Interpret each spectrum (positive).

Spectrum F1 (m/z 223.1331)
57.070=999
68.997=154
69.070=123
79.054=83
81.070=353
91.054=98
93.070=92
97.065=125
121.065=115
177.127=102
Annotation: Composition C13H19O3+; not identified further. Eluted at 8.5 min.
Peaks:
m/z 177.127 C12H17O+ (loss of CH2O2)
m/z 121.065 C8H9O+
m/z 97.065 C6H9O+
m/z 93.070 C7H9+
m/z 91.054 C7H7+
m/z 81.070 C6H9+
m/z 79.054 C6H7+
m/z 69.070 C5H9+
m/z 68.997 C3HO2+
m/z 57.070 C4H9+

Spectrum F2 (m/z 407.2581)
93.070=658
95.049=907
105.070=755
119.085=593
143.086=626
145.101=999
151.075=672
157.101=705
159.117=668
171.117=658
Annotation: Tentative composition C27H35O3+. Eluted at 8.5 min.
Peaks:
m/z 171.117 C13H15+
m/z 159.117 C12H15+
m/z 157.101 C12H13+
m/z 151.075 C9H11O2+
m/z 145.101 C11H13+
m/z 143.086 C11H11+
m/z 119.085 C9H11+
m/z 105.070 C8H9+
m/z 95.049 C6H7O+
m/z 93.070 C7H9+

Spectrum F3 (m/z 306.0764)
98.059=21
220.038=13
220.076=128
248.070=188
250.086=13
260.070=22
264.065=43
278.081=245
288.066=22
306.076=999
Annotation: Composition C18H12NO4+; not identified further. Eluted at 8.7 min.
Peaks:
m/z 306.076 C18H12NO4+ (precursor)
m/z 288.066 C18H10NO3+ (loss of H2O)
m/z 278.081 C17H12NO3+ (loss of CO)
m/z 264.065 C16H10NO3+ (loss of C2H2O)
m/z 260.070 C17H10NO2+ (loss of CH2O2)
m/z 250.086 C16H12NO2+ (loss of C2O2)
m/z 248.070 C16H10NO2+ (loss of C2H2O2)
m/z 220.076 C15H10NO+ (loss of C3H2O3)

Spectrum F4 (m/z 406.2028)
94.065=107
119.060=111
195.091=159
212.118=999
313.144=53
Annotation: Composition C26H24N5+; not identified further. Eluted at 8.7 min.
Peaks:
m/z 313.144 C20H17N4+ (loss of C6H7N)
m/z 212.118 C13H14N3+
m/z 195.091 C13H11N2+
m/z 119.060 C7H7N2+
m/z 94.065 C6H8N+

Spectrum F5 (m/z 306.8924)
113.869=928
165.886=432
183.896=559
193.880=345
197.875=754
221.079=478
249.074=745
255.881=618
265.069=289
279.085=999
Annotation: Not annotated. Eluted at 8.7 min.

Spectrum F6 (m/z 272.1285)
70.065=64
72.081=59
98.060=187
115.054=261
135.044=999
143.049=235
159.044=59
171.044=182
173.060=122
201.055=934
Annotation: Neutral formula C16H17NO3 ([M+H]+); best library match Piperyline, SMILES O=C(C=CC=Cc1ccc2c(c1)OCO2)N1CCCC1. Eluted at 8.8 min.
Peaks:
m/z 201.055 C12H9O3+ (piece *C(=O)C=CC=Cc1ccc2c(c1)OCO2)
m/z 173.060 C11H9O2+ (piece *C=CC=Cc1ccc2c(c1)OCO2)
m/z 171.044 C11H7O2+
m/z 159.044 C10H7O2+
m/z 143.049 C10H7O+
m/z 135.044 C8H7O2+
m/z 115.054 C9H7+
m/z 98.060 C5H8NO+ (piece *C(=O)N1CCCC1)

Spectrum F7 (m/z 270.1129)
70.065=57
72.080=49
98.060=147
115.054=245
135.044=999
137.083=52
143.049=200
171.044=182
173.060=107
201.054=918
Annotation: Ion C16H16NO3+, likely [M+H]+ of C16H15NO3; structure open. Eluted at 8.8 min.
Peaks:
m/z 201.054 C12H9O3+ (loss of C4H7N)
m/z 173.060 C11H9O2+ (loss of C5H7NO)
m/z 171.044 C11H7O2+ (loss of C5H9NO)
m/z 143.049 C10H7O+
m/z 135.044 C8H7O2+
m/z 115.054 C9H7+
m/z 98.060 C5H8NO+
m/z 72.080 C4H10N+
m/z 70.065 C4H8N+
Candidates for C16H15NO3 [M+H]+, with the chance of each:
O=C(C=CC=Cc1ccc2c(c1)OCO2)N1C=CCC1 (in silico) 0.12
something else 0.88

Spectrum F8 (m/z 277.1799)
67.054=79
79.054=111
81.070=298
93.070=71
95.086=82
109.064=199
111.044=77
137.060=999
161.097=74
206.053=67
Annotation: Composition C17H25O3+; not identified further. Eluted at 9.0 min.
Peaks:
m/z 137.060 C8H9O2+
m/z 111.044 C6H7O2+
m/z 109.064 C7H9O+
m/z 95.086 C7H11+
m/z 93.070 C7H9+
m/z 81.070 C6H9+
m/z 79.054 C6H7+
m/z 67.054 C5H7+

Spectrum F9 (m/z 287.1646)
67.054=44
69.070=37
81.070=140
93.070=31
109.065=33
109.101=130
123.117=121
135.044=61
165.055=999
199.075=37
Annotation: Composition C18H23O3+; not identified further. Eluted at 9.2 min.
Peaks:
m/z 165.055 C9H9O3+
m/z 135.044 C8H7O2+
m/z 123.117 C9H15+
m/z 109.101 C8H13+
m/z 81.070 C6H9+
m/z 67.054 C5H7+

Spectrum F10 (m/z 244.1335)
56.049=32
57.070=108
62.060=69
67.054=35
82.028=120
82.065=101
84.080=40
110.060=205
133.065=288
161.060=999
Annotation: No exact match. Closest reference: Piperlotine A, COc1ccc(C=CC(=O)N2CCCC2)cc1 ([M+H]+ 232.1332), shifted by +12.0000 (+C). That gives C15H17NO2 ([M+H]+). The scaffold is a hypothesis. Eluted at 9.4 min.
Peaks:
m/z 161.060 C10H9O2+ (loss of C5H9N)
m/z 133.065 C9H9O+
m/z 110.060 C6H8NO+
m/z 84.080 C5H10N+
m/z 82.065 C5H8N+
m/z 67.054 C5H7+

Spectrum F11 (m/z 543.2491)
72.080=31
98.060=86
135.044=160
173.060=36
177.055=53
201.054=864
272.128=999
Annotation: Composition C32H35N2O6+; not identified further. Eluted at 9.5 min.
Peaks:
m/z 272.128 C16H18NO3+
m/z 201.054 C12H9O3+
m/z 177.055 C10H9O3+
m/z 135.044 C8H7O2+
m/z 98.060 C5H8NO+

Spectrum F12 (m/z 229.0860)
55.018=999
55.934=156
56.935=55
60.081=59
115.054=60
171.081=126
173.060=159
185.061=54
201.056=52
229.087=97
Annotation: Composition C14H13O3+; not identified further. Eluted at 9.6 min.
Peaks:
m/z 229.087 C14H13O3+ (precursor)
m/z 173.060 C11H9O2+ (loss of C3H4O)
m/z 171.081 C12H11O+ (loss of C2H2O2)
m/z 115.054 C9H7+
m/z 55.018 C3H3O+

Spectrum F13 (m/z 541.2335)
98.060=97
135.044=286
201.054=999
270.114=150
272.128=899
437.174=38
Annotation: Ion C32H33N2O6+, likely [M+H]+ of C32H32N2O6; structure open. Eluted at 9.7 min.
Peaks:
m/z 272.128 C16H18NO3+
m/z 270.114 C19H14N2+•
m/z 201.054 C12H9O3+
m/z 135.044 C8H7O2+
m/z 98.060 C5H8NO+

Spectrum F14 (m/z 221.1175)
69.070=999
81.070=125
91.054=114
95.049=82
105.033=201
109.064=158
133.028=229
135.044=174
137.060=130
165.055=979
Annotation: Composition C13H17O3+; not identified further. Eluted at 9.8 min.
Peaks:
m/z 165.055 C9H9O3+ (loss of C4H8)
m/z 137.060 C8H9O2+ (loss of C5H8O)
m/z 135.044 C8H7O2+ (loss of C5H10O)
m/z 133.028 C8H5O2+ (loss of C5H12O)
m/z 109.064 C7H9O+
m/z 105.033 C7H5O+
m/z 95.049 C6H7O+
m/z 91.054 C7H7+
m/z 81.070 C6H9+
m/z 69.070 C5H9+

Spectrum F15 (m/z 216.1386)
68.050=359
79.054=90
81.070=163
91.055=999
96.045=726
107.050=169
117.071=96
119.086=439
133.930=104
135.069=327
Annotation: Ion C14H18NO+, likely [M+H]+ of C14H17NO; structure open. Eluted at 9.9 min.
Peaks:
m/z 119.086 C9H11+ (loss of C5H7NO)
m/z 117.071 C9H9+ (loss of C5H9NO)
m/z 107.050 C7H7O+
m/z 96.045 C5H6NO+
m/z 91.055 C7H7+
m/z 81.070 C6H9+
m/z 79.054 C6H7+
m/z 68.050 C4H6N+
Candidates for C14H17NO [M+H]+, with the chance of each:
CC=CC=CC=CC=CC(=O)N1C=CCC1 (in silico) 0.14
something else 0.86

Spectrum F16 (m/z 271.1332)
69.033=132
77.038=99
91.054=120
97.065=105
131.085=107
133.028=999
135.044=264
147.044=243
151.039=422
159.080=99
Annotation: Tentative composition C17H19O3+. Eluted at 10.1 min.
Peaks:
m/z 159.080 C11H11O+
m/z 151.039 C8H7O3+
m/z 147.044 C9H7O2+
m/z 135.044 C8H7O2+
m/z 133.028 C8H5O2+
m/z 131.085 C10H11+
m/z 97.065 C6H9O+
m/z 91.054 C7H7+
m/z 77.038 C6H5+
m/z 69.033 C4H5O+

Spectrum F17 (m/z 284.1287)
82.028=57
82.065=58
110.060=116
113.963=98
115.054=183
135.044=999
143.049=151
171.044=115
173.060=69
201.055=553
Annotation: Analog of Piperine (O=C(C=CC=Cc1ccc2c(c1)OCO2)N1CCCCC1); mass difference -2.0157, -H2. That gives C17H17NO3 ([M+H]+). Probably two fewer hydrogens (one more ring or double bond); the site is not known. The scaffold is a hypothesis. Eluted at 10.1 min.
Peaks:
m/z 201.055 C12H9O3+ (loss of C5H9N)
m/z 173.060 C11H9O2+
m/z 171.044 C11H7O2+
m/z 143.049 C10H7O+
m/z 135.044 C8H7O2+
m/z 115.054 C9H7+
m/z 110.060 C6H8NO+
m/z 82.065 C5H8N+

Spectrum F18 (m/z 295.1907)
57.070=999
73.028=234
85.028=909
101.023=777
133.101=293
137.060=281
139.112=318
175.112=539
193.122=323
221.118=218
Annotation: Composition C17H27O4+; not identified further. Eluted at 10.2 min.
Peaks:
m/z 221.118 C13H17O3+ (loss of C4H10O)
m/z 193.122 C12H17O2+
m/z 175.112 C12H15O+
m/z 139.112 C9H15O+
m/z 137.060 C8H9O2+
m/z 133.101 C10H13+
m/z 101.023 C4H5O3+
m/z 85.028 C4H5O2+
m/z 73.028 C3H5O2+
m/z 57.070 C4H9+

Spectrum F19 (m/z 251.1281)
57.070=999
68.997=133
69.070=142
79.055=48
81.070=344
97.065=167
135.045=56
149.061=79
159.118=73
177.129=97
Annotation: Ion C14H19O4+, likely [M+H]+ of C14H18O4; structure open. Eluted at 10.3 min.
Peaks:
m/z 97.065 C6H9O+
m/z 81.070 C6H9+
m/z 79.055 C6H7+
m/z 69.070 C5H9+
m/z 68.997 C3HO2+
m/z 57.070 C4H9+
Candidates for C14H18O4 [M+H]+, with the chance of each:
3,6-ditert-butylfuro[3,2-b]furan-2,5-dione, CC(C)(C)C1=C2OC(=O)C(C(C)(C)C)=C2OC1=O 0.10
1,4-ditert-butylfuro[3,4-c]furan-3,6-dione, CC(C)(C)C1=C2C(=O)OC(C(C)(C)C)=C2C(=O)O1 0.07
C=CC1(C)COC(=O)C12OC(C(C)CC)=CC2=O 0.06
something else 0.77

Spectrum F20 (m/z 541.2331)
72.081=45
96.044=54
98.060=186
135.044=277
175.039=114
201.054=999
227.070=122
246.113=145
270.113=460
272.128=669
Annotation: Composition C32H33N2O6+; not identified further. Eluted at 10.3 min.
Peaks:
m/z 272.128 C16H18NO3+
m/z 270.113 C16H16NO3+
m/z 246.113 C14H16NO3+
m/z 227.070 C14H11O3+
m/z 201.054 C12H9O3+
m/z 175.039 C10H7O3+
m/z 135.044 C8H7O2+
m/z 98.060 C5H8NO+
m/z 96.044 C5H6NO+
m/z 72.081 C4H10N+

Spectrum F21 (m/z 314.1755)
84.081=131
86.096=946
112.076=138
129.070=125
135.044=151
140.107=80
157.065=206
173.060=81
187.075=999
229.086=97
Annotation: Composition C19H24NO3+; not identified further. Class: Benzodioxoles. Eluted at 10.5 min.
Peaks:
m/z 229.086 C14H13O3+ (loss of C5H11N)
m/z 187.075 C12H11O2+
m/z 173.060 C11H9O2+
m/z 157.065 C11H9O+
m/z 140.107 C8H14NO+
m/z 135.044 C8H7O2+
m/z 129.070 C10H9+
m/z 112.076 C6H10NO+
m/z 86.096 C5H12N+
m/z 84.081 C5H10N+

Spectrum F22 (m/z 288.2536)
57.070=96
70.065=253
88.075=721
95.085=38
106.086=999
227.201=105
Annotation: Level 2: Lauryl diethanolamide | C16H33NO3 | [M+H]+ | CCCCCCCCCCCC(=O)N(CCO)CCO Chain, branch and double-bond positions are not determined. Eluted at 10.6 min.
Peaks:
m/z 227.201 C14H27O2+ (loss of C2H7NO)
m/z 106.086 C4H12NO2+
m/z 95.085 C7H11+
m/z 88.075 C4H10NO+
m/z 70.065 C4H8N+
m/z 57.070 C4H9+

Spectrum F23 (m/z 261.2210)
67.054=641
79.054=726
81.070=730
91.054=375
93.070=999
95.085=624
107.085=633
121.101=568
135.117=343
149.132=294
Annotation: Composition C18H29O+; not identified further. Eluted at 10.6 min.
Peaks:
m/z 149.132 C11H17+
m/z 135.117 C10H15+
m/z 121.101 C9H13+
m/z 107.085 C8H11+
m/z 95.085 C7H11+
m/z 93.070 C7H9+
m/z 91.054 C7H7+
m/z 81.070 C6H9+
m/z 79.054 C6H7+
m/z 67.054 C5H7+

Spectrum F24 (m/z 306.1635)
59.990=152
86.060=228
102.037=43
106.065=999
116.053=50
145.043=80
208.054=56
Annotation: Level 3: C16H23N3OS | [M+H]+ | buprofezin or isomer | CC(C)N1C(=O)N(c2ccccc2)CSC1=NC(C)(C)C. Eluted at 10.6 min.
Peaks:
m/z 208.054 C9H10N3OS+ (loss of C7H14)
m/z 145.043 C5H9N2OS+
m/z 116.053 C5H10NS+
m/z 106.065 C7H8N+
m/z 86.060 C4H8NO+

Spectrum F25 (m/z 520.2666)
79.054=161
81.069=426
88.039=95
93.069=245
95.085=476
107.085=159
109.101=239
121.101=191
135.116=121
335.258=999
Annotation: Composition C24H43NO9P+; not identified further. Eluted at 10.6 min.
Peaks:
m/z 335.258 C21H35O3+
m/z 135.116 C10H15+
m/z 121.101 C9H13+
m/z 109.101 C8H13+
m/z 107.085 C8H11+
m/z 95.085 C7H11+
m/z 93.069 C7H9+
m/z 88.039 C3H6NO2+
m/z 81.069 C6H9+
m/z 79.054 C6H7+

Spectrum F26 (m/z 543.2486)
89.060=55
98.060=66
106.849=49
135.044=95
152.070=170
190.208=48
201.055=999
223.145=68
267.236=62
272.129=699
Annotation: Composition C32H35N2O6+; not identified further. Eluted at 10.7 min.
Peaks:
m/z 272.129 C16H18NO3+
m/z 201.055 C12H9O3+
m/z 152.070 C8H10NO2+
m/z 135.044 C8H7O2+
m/z 98.060 C5H8NO+

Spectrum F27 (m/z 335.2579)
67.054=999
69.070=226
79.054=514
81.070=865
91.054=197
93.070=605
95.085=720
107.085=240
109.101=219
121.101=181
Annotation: Composition C21H35O3+; not identified further. Eluted at 10.7 min.
Peaks:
m/z 121.101 C9H13+
m/z 109.101 C8H13+
m/z 107.085 C8H11+
m/z 95.085 C7H11+
m/z 93.070 C7H9+
m/z 91.054 C7H7+
m/z 81.070 C6H9+
m/z 79.054 C6H7+
m/z 69.070 C5H9+
m/z 67.054 C5H7+

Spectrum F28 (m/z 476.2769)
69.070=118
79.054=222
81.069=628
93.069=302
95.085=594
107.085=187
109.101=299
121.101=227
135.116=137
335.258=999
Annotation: lysophosphatidylethanolamine; LPE 18:3; C23H42NO7P; [M+H]+. Eluted at 10.7 min.
Peaks:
m/z 335.258 C21H35O3+
m/z 135.116 C10H15+
m/z 121.101 C9H13+
m/z 109.101 C8H13+
m/z 107.085 C8H11+
m/z 95.085 C7H11+
m/z 93.069 C7H9+
m/z 81.069 C6H9+
m/z 79.054 C6H7+
m/z 69.070 C5H9+

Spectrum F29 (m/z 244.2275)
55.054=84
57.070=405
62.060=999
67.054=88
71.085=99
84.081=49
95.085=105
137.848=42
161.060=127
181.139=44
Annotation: NAE 12:0, C14H29NO2, [M+H]+; N-acylethanolamine by its class-specific fragments. Eluted at 10.8 min.
Peaks:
m/z 95.085 C7H11+
m/z 84.081 C5H10N+
m/z 71.085 C5H11+
m/z 67.054 C5H7+
m/z 62.060 C2H8NO+
m/z 57.070 C4H9+
m/z 55.054 C4H7+

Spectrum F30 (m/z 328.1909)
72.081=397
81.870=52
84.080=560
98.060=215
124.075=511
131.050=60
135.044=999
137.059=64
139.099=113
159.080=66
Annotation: Composition C20H26NO3+; not identified further. Eluted at 10.9 min.
Peaks:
m/z 159.080 C11H11O+
m/z 137.059 C8H9O2+
m/z 135.044 C8H7O2+
m/z 124.075 C7H10NO+
m/z 98.060 C5H8NO+
m/z 84.080 C5H10N+
m/z 72.081 C4H10N+

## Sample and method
Source: Piper
Mass spectrometer: Orbitrap ID-X
Preparation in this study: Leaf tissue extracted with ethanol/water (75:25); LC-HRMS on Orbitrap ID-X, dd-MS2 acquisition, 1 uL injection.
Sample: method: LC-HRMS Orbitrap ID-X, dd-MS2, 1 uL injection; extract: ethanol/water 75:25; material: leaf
Title: Piper Plants LC-HRMS Screening
